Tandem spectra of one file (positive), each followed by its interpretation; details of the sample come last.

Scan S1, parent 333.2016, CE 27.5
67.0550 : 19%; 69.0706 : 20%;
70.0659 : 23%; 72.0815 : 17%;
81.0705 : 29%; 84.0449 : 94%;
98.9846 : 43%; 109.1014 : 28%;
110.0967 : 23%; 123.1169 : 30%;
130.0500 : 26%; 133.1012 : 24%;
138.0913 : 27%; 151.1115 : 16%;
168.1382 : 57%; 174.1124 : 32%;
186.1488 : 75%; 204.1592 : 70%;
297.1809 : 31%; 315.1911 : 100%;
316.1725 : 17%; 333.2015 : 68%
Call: Likely formula C15H28N2O6 ([M+H]+, ion C15H29N2O6+). Likely class: Carboxylic acids and derivatives.
Assigned peaks: m/z 333.2015 C15H29N2O6+ precursor | m/z 315.1911 C15H27N2O5+ (H2O lost) | m/z 297.1809 C15H25N2O4+ (2 H2O lost) | m/z 204.1592 C10H22NO3+ | m/z 186.1488 C10H20NO2+ | m/z 174.1124 C8H16NO3+ | m/z 168.1382 C10H18NO+ | m/z 151.1115 C10H15O+ | m/z 138.0913 C8H12NO+ | m/z 133.1012 C10H13+ | m/z 130.0500 C5H8NO3+ | m/z 123.1169 C9H15+ | m/z 110.0967 C7H12N+ | m/z 109.1014 C8H13+ | m/z 84.0449 C4H6NO+ | m/z 81.0705 C6H9+ | m/z 72.0815 C4H10N+ | m/z 70.0659 C4H8N+ | m/z 69.0706 C5H9+ | m/z 67.0550 C5H7+

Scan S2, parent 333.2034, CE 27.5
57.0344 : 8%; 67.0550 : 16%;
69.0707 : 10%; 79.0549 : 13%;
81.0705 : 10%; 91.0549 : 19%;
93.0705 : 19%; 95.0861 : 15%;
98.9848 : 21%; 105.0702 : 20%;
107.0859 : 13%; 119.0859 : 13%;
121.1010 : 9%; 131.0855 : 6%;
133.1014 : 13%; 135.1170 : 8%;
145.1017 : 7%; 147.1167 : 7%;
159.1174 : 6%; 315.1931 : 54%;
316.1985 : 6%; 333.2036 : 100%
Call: Likely formula C18H30O4 ([M+Na]+, ion C18H30NaO4+).
Assigned peaks: m/z 333.2036 C18H30NaO4+ precursor | m/z 315.1931 C18H28NaO3+ (H2O lost) | m/z 159.1174 C12H15+ | m/z 147.1167 C11H15+ | m/z 145.1017 C11H13+ | m/z 135.1170 C10H15+ | m/z 133.1014 C10H13+ | m/z 131.0855 C10H11+ | m/z 121.1010 C9H13+ | m/z 119.0859 C9H11+ | m/z 107.0859 C8H11+ | m/z 105.0702 C8H9+ | m/z 95.0861 C7H11+ | m/z 93.0705 C7H9+ | m/z 91.0549 C7H7+ | m/z 81.0705 C6H9+ | m/z 79.0549 C6H7+ | m/z 69.0707 C5H9+ | m/z 67.0550 C5H7+ | m/z 57.0344 C3H5O+

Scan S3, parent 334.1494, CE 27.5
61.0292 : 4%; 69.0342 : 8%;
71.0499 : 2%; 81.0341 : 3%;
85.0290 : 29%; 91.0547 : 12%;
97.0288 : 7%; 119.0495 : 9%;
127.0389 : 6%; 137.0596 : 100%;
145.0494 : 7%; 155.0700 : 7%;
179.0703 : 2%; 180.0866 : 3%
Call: Likely formula C14H20O8 ([M+NH4]+, ion C14H24NO8+). Likely class: Organooxygen compounds.
Chance of each structure for C14H20O8 [M+NH4]+: 2-Hydroxy-4-(2-hydroxyethyl)phenyl-beta-D-glucopyranoside, OCCc1ccc(OC2OC(CO)C(O)C(O)C2O)c(O)c1: 0.20 | Cimidahurinine, OCCc1ccc(O)c(OC2OC(CO)C(O)C(O)C2O)c1: 0.09 | other: 0.71
Assigned peaks: m/z 155.0700 C8H11O3+ | m/z 145.0494 C6H9O4+ | m/z 137.0596 C8H9O2+ | m/z 127.0389 C6H7O3+ | m/z 119.0495 C8H7O+ | m/z 97.0288 C5H5O2+ | m/z 91.0547 C7H7+ | m/z 85.0290 C4H5O2+ | m/z 69.0342 C4H5O+

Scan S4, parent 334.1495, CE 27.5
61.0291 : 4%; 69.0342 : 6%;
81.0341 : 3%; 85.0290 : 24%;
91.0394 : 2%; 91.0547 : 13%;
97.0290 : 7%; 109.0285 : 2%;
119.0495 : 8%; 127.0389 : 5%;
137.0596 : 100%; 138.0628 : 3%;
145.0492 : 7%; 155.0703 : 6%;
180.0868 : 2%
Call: Likely formula C14H20O8 ([M+NH4]+, ion C14H24NO8+). Likely class: Organooxygen compounds.
Chance of each structure for C14H20O8 [M+NH4]+: 2-Hydroxy-4-(2-hydroxyethyl)phenyl-beta-D-glucopyranoside, OCCc1ccc(OC2OC(CO)C(O)C(O)C2O)c(O)c1: 0.20 | Cimidahurinine, OCCc1ccc(O)c(OC2OC(CO)C(O)C(O)C2O)c1: 0.09 | other: 0.71
Assigned peaks: m/z 155.0703 C8H11O3+ | m/z 145.0492 C6H9O4+ | m/z 137.0596 C8H9O2+ | m/z 127.0389 C6H7O3+ | m/z 119.0495 C8H7O+ | m/z 97.0290 C5H5O2+ | m/z 91.0547 C7H7+ | m/z 85.0290 C4H5O2+ | m/z 69.0342 C4H5O+ | m/z 61.0291 C2H5O2+

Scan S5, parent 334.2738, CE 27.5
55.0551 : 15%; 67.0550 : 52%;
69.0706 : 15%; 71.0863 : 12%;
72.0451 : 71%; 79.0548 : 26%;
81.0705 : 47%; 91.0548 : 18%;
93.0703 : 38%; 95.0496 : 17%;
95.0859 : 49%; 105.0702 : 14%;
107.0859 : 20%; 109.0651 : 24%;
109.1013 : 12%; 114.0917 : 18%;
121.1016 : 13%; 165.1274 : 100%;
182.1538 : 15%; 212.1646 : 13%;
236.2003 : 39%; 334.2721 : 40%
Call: Composition C21H36NO2+; not identified further.
Assigned peaks: m/z 334.2721 C21H36NO2+ precursor | m/z 236.2003 C15H26NO+ (C6H10O lost) | m/z 212.1646 C12H22NO2+ | m/z 182.1538 C11H20NO+ | m/z 165.1274 C11H17O+ | m/z 121.1016 C9H13+ | m/z 114.0917 C6H12NO+ | m/z 109.1013 C8H13+ | m/z 109.0651 C7H9O+ | m/z 107.0859 C8H11+ | m/z 105.0702 C8H9+ | m/z 95.0859 C7H11+ | m/z 95.0496 C6H7O+ | m/z 93.0703 C7H9+ | m/z 91.0548 C7H7+ | m/z 81.0705 C6H9+ | m/z 79.0548 C6H7+ | m/z 72.0451 C3H6NO+ | m/z 71.0863 C5H11+ | m/z 69.0706 C5H9+ | m/z 67.0550 C5H7+ | m/z 55.0551 C4H7+

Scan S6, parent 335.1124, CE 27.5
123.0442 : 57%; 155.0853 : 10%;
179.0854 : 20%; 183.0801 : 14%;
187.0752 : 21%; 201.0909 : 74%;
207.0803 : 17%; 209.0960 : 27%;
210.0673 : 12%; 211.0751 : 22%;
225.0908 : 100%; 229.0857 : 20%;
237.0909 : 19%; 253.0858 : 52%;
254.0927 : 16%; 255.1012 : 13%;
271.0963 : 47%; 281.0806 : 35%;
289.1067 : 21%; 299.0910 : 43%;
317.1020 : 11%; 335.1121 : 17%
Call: Likely formula C17H18O7 ([M+H]+, ion C17H19O7+).
Assigned peaks: m/z 335.1121 C17H19O7+ precursor | m/z 317.1020 C17H17O6+ (H2O lost) | m/z 299.0910 C17H15O5+ (2 H2O lost) | m/z 289.1067 C16H17O5+ (CH2O2 lost) | m/z 281.0806 C17H13O4+ (3 H2O lost) | m/z 271.0963 C16H15O4+ (CH2O2 + H2O lost) | m/z 255.1012 C16H15O3+ (CH4O4 lost) | m/z 253.0858 C16H13O3+ (CH6O4 lost) | m/z 237.0909 C16H13O2+ (CH6O5 lost) | m/z 229.0857 C14H13O3+ | m/z 225.0908 C15H13O2+ | m/z 211.0751 C14H11O2+ | m/z 210.0673 C14H10O2+• | m/z 209.0960 C15H13O+ | m/z 207.0803 C15H11O+ | m/z 201.0909 C13H13O2+ | m/z 187.0752 C12H11O2+ | m/z 183.0801 C13H11O+ | m/z 179.0854 C14H11+ | m/z 155.0853 C12H11+ | m/z 123.0442 C7H7O2+

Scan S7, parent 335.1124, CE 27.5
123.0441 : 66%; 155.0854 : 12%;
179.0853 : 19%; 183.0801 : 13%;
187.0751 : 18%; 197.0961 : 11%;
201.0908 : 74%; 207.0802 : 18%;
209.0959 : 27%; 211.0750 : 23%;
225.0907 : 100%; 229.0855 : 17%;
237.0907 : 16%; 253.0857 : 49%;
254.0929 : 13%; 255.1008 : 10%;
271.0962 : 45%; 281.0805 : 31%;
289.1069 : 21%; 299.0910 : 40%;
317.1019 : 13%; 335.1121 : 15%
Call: Likely formula C17H18O7 ([M+H]+, ion C17H19O7+).
Assigned peaks: m/z 335.1121 C17H19O7+ precursor | m/z 317.1019 C17H17O6+ (H2O lost) | m/z 299.0910 C17H15O5+ (2 H2O lost) | m/z 289.1069 C16H17O5+ (CH2O2 lost) | m/z 281.0805 C17H13O4+ (3 H2O lost) | m/z 271.0962 C16H15O4+ (CH2O2 + H2O lost) | m/z 253.0857 C16H13O3+ (CH6O4 lost) | m/z 237.0907 C16H13O2+ (CH6O5 lost) | m/z 229.0855 C14H13O3+ | m/z 225.0907 C15H13O2+ | m/z 211.0750 C14H11O2+ | m/z 209.0959 C15H13O+ | m/z 207.0802 C15H11O+ | m/z 201.0908 C13H13O2+ | m/z 197.0961 C14H13O+ | m/z 187.0751 C12H11O2+ | m/z 183.0801 C13H11O+ | m/z 179.0853 C14H11+ | m/z 155.0854 C12H11+ | m/z 123.0441 C7H7O2+

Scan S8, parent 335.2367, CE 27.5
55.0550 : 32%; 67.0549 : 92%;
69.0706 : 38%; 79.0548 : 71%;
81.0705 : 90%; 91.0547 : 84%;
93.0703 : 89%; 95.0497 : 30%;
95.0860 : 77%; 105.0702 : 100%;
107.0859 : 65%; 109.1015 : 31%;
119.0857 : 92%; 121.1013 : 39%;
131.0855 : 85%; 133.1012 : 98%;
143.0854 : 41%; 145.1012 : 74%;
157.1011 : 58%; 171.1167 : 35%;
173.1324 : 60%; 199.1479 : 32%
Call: Tentative composition C24H31O+.
Assigned peaks: m/z 199.1479 C15H19+ | m/z 173.1324 C13H17+ | m/z 171.1167 C13H15+ | m/z 157.1011 C12H13+ | m/z 145.1012 C11H13+ | m/z 143.0854 C11H11+ | m/z 133.1012 C10H13+ | m/z 131.0855 C10H11+ | m/z 121.1013 C9H13+ | m/z 119.0857 C9H11+ | m/z 109.1015 C8H13+ | m/z 107.0859 C8H11+ | m/z 105.0702 C8H9+ | m/z 95.0860 C7H11+ | m/z 95.0497 C6H7O+ | m/z 93.0703 C7H9+ | m/z 91.0547 C7H7+ | m/z 81.0705 C6H9+ | m/z 79.0548 C6H7+ | m/z 69.0706 C5H9+ | m/z 67.0549 C5H7+ | m/z 55.0550 C4H7+

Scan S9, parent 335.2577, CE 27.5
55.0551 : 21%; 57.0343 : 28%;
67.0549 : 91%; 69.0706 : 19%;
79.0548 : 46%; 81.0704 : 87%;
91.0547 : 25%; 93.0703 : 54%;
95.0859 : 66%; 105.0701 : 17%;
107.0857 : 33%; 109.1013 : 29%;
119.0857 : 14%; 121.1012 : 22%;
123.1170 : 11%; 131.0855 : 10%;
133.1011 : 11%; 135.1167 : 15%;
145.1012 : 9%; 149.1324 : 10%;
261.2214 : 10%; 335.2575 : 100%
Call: Composition C21H35O3+; not identified further.
Assigned peaks: m/z 335.2575 C21H35O3+ precursor | m/z 261.2214 C18H29O+ (C3H6O2 lost) | m/z 149.1324 C11H17+ | m/z 145.1012 C11H13+ | m/z 135.1167 C10H15+ | m/z 133.1011 C10H13+ | m/z 131.0855 C10H11+ | m/z 123.1170 C9H15+ | m/z 121.1012 C9H13+ | m/z 119.0857 C9H11+ | m/z 109.1013 C8H13+ | m/z 107.0857 C8H11+ | m/z 105.0701 C8H9+ | m/z 95.0859 C7H11+ | m/z 93.0703 C7H9+ | m/z 91.0547 C7H7+ | m/z 81.0704 C6H9+ | m/z 79.0548 C6H7+ | m/z 69.0706 C5H9+ | m/z 67.0549 C5H7+ | m/z 57.0343 C3H5O+ | m/z 55.0551 C4H7+

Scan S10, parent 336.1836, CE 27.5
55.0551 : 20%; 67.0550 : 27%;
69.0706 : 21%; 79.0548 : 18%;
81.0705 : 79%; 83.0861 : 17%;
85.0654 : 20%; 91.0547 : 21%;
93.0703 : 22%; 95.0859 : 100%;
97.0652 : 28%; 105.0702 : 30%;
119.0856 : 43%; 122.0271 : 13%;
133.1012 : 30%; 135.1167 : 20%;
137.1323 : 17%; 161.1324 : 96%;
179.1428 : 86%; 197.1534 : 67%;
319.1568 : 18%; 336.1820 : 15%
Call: Likely formula C15H29NO5S ([M+H]+, ion C15H30NO5S+).
Assigned peaks: m/z 336.1820 C15H30NO5S+ precursor | m/z 319.1568 C15H27O5S+ (NH3 lost) | m/z 197.1534 C12H21O2+ | m/z 179.1428 C12H19O+ | m/z 161.1324 C12H17+ | m/z 137.1323 C10H17+ | m/z 135.1167 C10H15+ | m/z 133.1012 C10H13+ | m/z 122.0271 C3H8NO2S+ | m/z 119.0856 C9H11+ | m/z 105.0702 C8H9+ | m/z 97.0652 C6H9O+ | m/z 95.0859 C7H11+ | m/z 93.0703 C7H9+ | m/z 91.0547 C7H7+ | m/z 85.0654 C5H9O+ | m/z 83.0861 C6H11+ | m/z 81.0705 C6H9+ | m/z 79.0548 C6H7+ | m/z 69.0706 C5H9+ | m/z 67.0550 C5H7+ | m/z 55.0551 C4H7+

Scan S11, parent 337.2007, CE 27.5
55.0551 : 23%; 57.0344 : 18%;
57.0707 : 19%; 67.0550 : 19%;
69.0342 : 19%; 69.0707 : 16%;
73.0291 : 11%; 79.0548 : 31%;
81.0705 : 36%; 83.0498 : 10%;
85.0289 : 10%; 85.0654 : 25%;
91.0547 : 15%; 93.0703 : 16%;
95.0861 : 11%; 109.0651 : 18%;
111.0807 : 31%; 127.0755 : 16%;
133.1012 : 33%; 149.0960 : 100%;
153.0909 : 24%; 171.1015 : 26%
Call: Likely formula C19H28O5 ([M+H]+, ion C19H29O5+).
Assigned peaks: m/z 171.1015 C9H15O3+ | m/z 153.0909 C9H13O2+ | m/z 149.0960 C10H13O+ | m/z 133.1012 C10H13+ | m/z 127.0755 C7H11O2+ | m/z 111.0807 C7H11O+ | m/z 109.0651 C7H9O+ | m/z 95.0861 C7H11+ | m/z 93.0703 C7H9+ | m/z 91.0547 C7H7+ | m/z 85.0654 C5H9O+ | m/z 85.0289 C4H5O2+ | m/z 83.0498 C5H7O+ | m/z 81.0705 C6H9+ | m/z 79.0548 C6H7+ | m/z 73.0291 C3H5O2+ | m/z 69.0707 C5H9+ | m/z 69.0342 C4H5O+ | m/z 67.0550 C5H7+ | m/z 57.0707 C4H9+ | m/z 57.0344 C3H5O+ | m/z 55.0551 C4H7+

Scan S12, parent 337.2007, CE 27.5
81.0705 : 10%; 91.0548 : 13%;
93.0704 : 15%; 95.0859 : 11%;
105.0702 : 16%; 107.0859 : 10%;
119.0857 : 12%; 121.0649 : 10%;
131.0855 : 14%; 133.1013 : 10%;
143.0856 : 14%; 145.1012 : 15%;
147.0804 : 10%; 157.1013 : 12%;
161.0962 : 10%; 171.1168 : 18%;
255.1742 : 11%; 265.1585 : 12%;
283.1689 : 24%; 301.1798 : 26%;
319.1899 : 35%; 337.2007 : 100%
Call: Likely formula C19H28O5 ([M+H]+, ion C19H29O5+).
Chance of each structure for C19H28O5 [M+H]+: CC12CCC3C(CC(=O)C4CC(O)C(O)CC43C)C1CCC(=O)O2: 0.26 | CC12CCC3C(CC(=O)C4(O)CC(O)CCC34C)C1CC(=O)OC2: 0.08 | CC12CC(O)C(O)CC1C(=O)C=C1C2CCC2(C)C(O)CCC12O: 0.06 | other: 0.60
Assigned peaks: m/z 337.2007 C19H29O5+ precursor | m/z 319.1899 C19H27O4+ (H2O lost) | m/z 301.1798 C19H25O3+ (2 H2O lost) | m/z 283.1689 C19H23O2+ (3 H2O lost) | m/z 265.1585 C19H21O+ (H8O4 lost) | m/z 255.1742 C18H23O+ (CH6O4 lost) | m/z 171.1168 C13H15+ | m/z 161.0962 C11H13O+ | m/z 157.1013 C12H13+ | m/z 147.0804 C10H11O+ | m/z 145.1012 C11H13+ | m/z 143.0856 C11H11+ | m/z 133.1013 C10H13+ | m/z 131.0855 C10H11+ | m/z 121.0649 C8H9O+ | m/z 119.0857 C9H11+ | m/z 107.0859 C8H11+ | m/z 105.0702 C8H9+ | m/z 95.0859 C7H11+ | m/z 93.0704 C7H9+ | m/z 91.0548 C7H7+ | m/z 81.0705 C6H9+

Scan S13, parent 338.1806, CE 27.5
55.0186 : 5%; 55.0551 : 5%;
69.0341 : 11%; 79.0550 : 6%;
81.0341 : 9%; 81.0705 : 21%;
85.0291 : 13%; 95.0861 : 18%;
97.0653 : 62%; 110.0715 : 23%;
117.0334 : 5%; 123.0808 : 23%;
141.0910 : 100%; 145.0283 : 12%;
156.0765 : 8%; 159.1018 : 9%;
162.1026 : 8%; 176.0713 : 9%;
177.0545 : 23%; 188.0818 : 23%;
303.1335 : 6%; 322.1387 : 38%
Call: Likely formula C14H24O8 ([M+NH4]+, ion C14H28NO8+).
Assigned peaks: m/z 177.0545 C10H9O3+ | m/z 176.0713 C10H10NO2+ | m/z 159.1018 C8H15O3+ | m/z 145.0283 C9H5O2+ | m/z 141.0910 C8H13O2+ | m/z 123.0808 C8H11O+ | m/z 117.0334 C8H5O+ | m/z 97.0653 C6H9O+ | m/z 95.0861 C7H11+ | m/z 85.0291 C4H5O2+ | m/z 81.0705 C6H9+ | m/z 81.0341 C5H5O+ | m/z 79.0550 C6H7+ | m/z 69.0341 C4H5O+ | m/z 55.0551 C4H7+ | m/z 55.0186 C3H3O+

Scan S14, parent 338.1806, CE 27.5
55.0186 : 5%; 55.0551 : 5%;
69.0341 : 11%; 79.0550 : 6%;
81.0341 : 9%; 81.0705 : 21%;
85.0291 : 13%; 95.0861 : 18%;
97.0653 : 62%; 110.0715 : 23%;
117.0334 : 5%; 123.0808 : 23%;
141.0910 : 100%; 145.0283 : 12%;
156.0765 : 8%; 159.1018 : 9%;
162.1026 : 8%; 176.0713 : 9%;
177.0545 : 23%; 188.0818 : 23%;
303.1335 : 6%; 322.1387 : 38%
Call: Likely formula C14H24O8 ([M+NH4]+, ion C14H28NO8+).
Assigned peaks: m/z 177.0545 C10H9O3+ | m/z 176.0713 C10H10NO2+ | m/z 159.1018 C8H15O3+ | m/z 145.0283 C9H5O2+ | m/z 141.0910 C8H13O2+ | m/z 123.0808 C8H11O+ | m/z 117.0334 C8H5O+ | m/z 97.0653 C6H9O+ | m/z 95.0861 C7H11+ | m/z 85.0291 C4H5O2+ | m/z 81.0705 C6H9+ | m/z 81.0341 C5H5O+ | m/z 79.0550 C6H7+ | m/z 69.0341 C4H5O+ | m/z 55.0551 C4H7+ | m/z 55.0186 C3H3O+

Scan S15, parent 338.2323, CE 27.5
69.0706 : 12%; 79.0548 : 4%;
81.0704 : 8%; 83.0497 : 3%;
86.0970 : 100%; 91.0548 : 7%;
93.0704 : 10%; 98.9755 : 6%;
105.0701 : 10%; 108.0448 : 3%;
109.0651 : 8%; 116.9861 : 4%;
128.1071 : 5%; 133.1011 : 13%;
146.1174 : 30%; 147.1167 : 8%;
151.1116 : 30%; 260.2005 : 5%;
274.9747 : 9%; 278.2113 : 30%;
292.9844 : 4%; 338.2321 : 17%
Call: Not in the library, but it fragments like JA-L-Ile (CCC=CCC1C(=O)CCC1CC(=O)NC(C(=O)O)C(C)CC) offset by +14.0157 = +CH2. So [M+H]+ of C19H31NO4. Likely change: one more CH2 (methylated form or homolog).
Assigned peaks: m/z 338.2321 C19H32NO4+ precursor | m/z 278.2113 C17H28NO2+ (C2H4O2 lost) | m/z 260.2005 C17H26NO+ (C2H6O3 lost) | m/z 151.1116 C10H15O+ | m/z 147.1167 C11H15+ | m/z 146.1174 C7H16NO2+ | m/z 133.1011 C10H13+ | m/z 128.1071 C7H14NO+ | m/z 109.0651 C7H9O+ | m/z 105.0701 C8H9+ | m/z 93.0704 C7H9+ | m/z 91.0548 C7H7+ | m/z 86.0970 C5H12N+ | m/z 83.0497 C5H7O+ | m/z 81.0704 C6H9+ | m/z 79.0548 C6H7+ | m/z 69.0706 C5H9+

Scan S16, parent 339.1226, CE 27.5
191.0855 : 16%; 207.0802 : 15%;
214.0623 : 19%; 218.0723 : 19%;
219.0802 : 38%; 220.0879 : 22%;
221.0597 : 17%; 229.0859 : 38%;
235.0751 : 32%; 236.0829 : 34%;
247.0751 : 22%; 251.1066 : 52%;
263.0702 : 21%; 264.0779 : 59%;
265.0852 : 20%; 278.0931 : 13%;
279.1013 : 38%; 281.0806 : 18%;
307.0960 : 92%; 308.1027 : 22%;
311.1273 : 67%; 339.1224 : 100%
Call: Composition C20H19O5+; not identified further.
Assigned peaks: m/z 339.1224 C20H19O5+ precursor | m/z 311.1273 C19H19O4+ (CO lost) | m/z 307.0960 C19H15O4+ (CH4O lost) | m/z 281.0806 C17H13O4+ (C3H6O lost) | m/z 279.1013 C18H15O3+ (C2H4O2 lost) | m/z 278.0931 C18H14O3+• | m/z 265.0852 C17H13O3+ (C3H6O2 lost) | m/z 264.0779 C17H12O3+• | m/z 263.0702 C17H11O3+ (C3H8O2 lost) | m/z 251.1066 C17H15O2+ (C3H4O3 lost) | m/z 247.0751 C17H11O2+ (C3H8O3 lost) | m/z 236.0829 C16H12O2+• | m/z 235.0751 C16H11O2+ | m/z 229.0859 C14H13O3+ | m/z 221.0597 C15H9O2+ | m/z 220.0879 C16H12O+• | m/z 219.0802 C16H11O+ | m/z 218.0723 C16H10O+• | m/z 214.0623 C13H10O3+• | m/z 207.0802 C15H11O+ | m/z 191.0855 C15H11+

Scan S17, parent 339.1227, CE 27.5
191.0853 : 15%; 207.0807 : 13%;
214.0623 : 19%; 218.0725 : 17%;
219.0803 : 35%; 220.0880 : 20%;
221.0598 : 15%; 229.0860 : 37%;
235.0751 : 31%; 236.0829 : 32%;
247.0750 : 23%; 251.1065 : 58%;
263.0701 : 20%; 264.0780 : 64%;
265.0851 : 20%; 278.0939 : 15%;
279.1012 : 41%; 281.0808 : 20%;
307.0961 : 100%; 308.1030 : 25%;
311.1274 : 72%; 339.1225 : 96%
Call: Composition C20H19O5+; not identified further.
Assigned peaks: m/z 339.1225 C20H19O5+ precursor | m/z 311.1274 C19H19O4+ (CO lost) | m/z 307.0961 C19H15O4+ (CH4O lost) | m/z 281.0808 C17H13O4+ (C3H6O lost) | m/z 279.1012 C18H15O3+ (C2H4O2 lost) | m/z 278.0939 C18H14O3+• | m/z 264.0780 C17H12O3+• | m/z 263.0701 C17H11O3+ (C3H8O2 lost) | m/z 251.1065 C17H15O2+ (C3H4O3 lost) | m/z 247.0750 C17H11O2+ (C3H8O3 lost) | m/z 236.0829 C16H12O2+• | m/z 235.0751 C16H11O2+ | m/z 229.0860 C14H13O3+ | m/z 221.0598 C15H9O2+ | m/z 220.0880 C16H12O+• | m/z 219.0803 C16H11O+ | m/z 218.0725 C16H10O+• | m/z 214.0623 C13H10O3+• | m/z 207.0807 C15H11O+ | m/z 191.0853 C15H11+

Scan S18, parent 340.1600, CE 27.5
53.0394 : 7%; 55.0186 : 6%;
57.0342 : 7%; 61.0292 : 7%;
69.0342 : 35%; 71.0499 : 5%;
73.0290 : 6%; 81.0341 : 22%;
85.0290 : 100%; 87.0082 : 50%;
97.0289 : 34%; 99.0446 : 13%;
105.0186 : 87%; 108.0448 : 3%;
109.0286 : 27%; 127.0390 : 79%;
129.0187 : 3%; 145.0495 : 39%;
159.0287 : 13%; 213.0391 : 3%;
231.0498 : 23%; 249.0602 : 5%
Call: Likely formula C13H22O9 ([M+NH4]+, ion C13H26NO9+).
Chance of each structure for C13H22O9 [M+NH4]+: CCCCOC1OC(COC(=O)CC(=O)O)C(O)C(O)C1O (in silico): 0.11 | CC(C)COC1OC(COC(=O)CC(=O)O)C(O)C(O)C1O (in silico): 0.03 | other: 0.86
Assigned peaks: m/z 159.0287 C6H7O5+ | m/z 145.0495 C6H9O4+ | m/z 127.0390 C6H7O3+ | m/z 109.0286 C6H5O2+ | m/z 105.0186 C3H5O4+ | m/z 99.0446 C5H7O2+ | m/z 97.0289 C5H5O2+ | m/z 87.0082 C3H3O3+ | m/z 85.0290 C4H5O2+ | m/z 81.0341 C5H5O+ | m/z 73.0290 C3H5O2+ | m/z 71.0499 C4H7O+ | m/z 69.0342 C4H5O+ | m/z 61.0292 C2H5O2+ | m/z 57.0342 C3H5O+ | m/z 55.0186 C3H3O+ | m/z 53.0394 C4H5+

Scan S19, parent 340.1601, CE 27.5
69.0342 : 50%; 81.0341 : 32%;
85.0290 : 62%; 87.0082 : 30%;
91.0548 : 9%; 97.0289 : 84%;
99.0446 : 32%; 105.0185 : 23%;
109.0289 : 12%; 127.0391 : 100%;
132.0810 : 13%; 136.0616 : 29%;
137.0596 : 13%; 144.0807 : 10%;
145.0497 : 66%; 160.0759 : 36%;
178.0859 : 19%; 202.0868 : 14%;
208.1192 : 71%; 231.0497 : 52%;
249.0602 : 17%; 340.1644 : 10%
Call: Composition C13H26NO9+; not identified further.
Assigned peaks: m/z 340.1644 C13H26NO9+ precursor | m/z 208.1192 C8H18NO5+ | m/z 178.0859 C10H12NO2+ | m/z 160.0759 C10H10NO+ | m/z 145.0497 C6H9O4+ | m/z 137.0596 C8H9O2+ | m/z 127.0391 C6H7O3+ | m/z 109.0289 C6H5O2+ | m/z 105.0185 C3H5O4+ | m/z 99.0446 C5H7O2+ | m/z 97.0289 C5H5O2+ | m/z 91.0548 C7H7+ | m/z 87.0082 C3H3O3+ | m/z 85.0290 C4H5O2+ | m/z 81.0341 C5H5O+ | m/z 69.0342 C4H5O+

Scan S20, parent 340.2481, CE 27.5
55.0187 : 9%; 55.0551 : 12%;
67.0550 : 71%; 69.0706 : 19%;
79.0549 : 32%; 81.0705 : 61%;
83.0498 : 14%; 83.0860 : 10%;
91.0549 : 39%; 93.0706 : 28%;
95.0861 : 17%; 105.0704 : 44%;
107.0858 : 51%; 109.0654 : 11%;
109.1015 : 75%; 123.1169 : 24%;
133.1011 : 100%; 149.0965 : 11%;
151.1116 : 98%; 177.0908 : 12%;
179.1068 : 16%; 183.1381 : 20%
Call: Composition C19H34NO4+; not identified further.
Assigned peaks: m/z 183.1381 C11H19O2+ | m/z 179.1068 C11H15O2+ | m/z 177.0908 C11H13O2+ | m/z 151.1116 C10H15O+ | m/z 149.0965 C10H13O+ | m/z 133.1011 C10H13+ | m/z 123.1169 C9H15+ | m/z 109.1015 C8H13+ | m/z 109.0654 C7H9O+ | m/z 107.0858 C8H11+ | m/z 105.0704 C8H9+ | m/z 95.0861 C7H11+ | m/z 93.0706 C7H9+ | m/z 91.0549 C7H7+ | m/z 83.0860 C6H11+ | m/z 83.0498 C5H7O+ | m/z 81.0705 C6H9+ | m/z 79.0549 C6H7+ | m/z 69.0706 C5H9+ | m/z 67.0550 C5H7+ | m/z 55.0551 C4H7+ | m/z 55.0187 C3H3O+

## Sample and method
Organism listed for the study: Stachyurus yunnanensis
Acquired on: Q Exactive
Dataset: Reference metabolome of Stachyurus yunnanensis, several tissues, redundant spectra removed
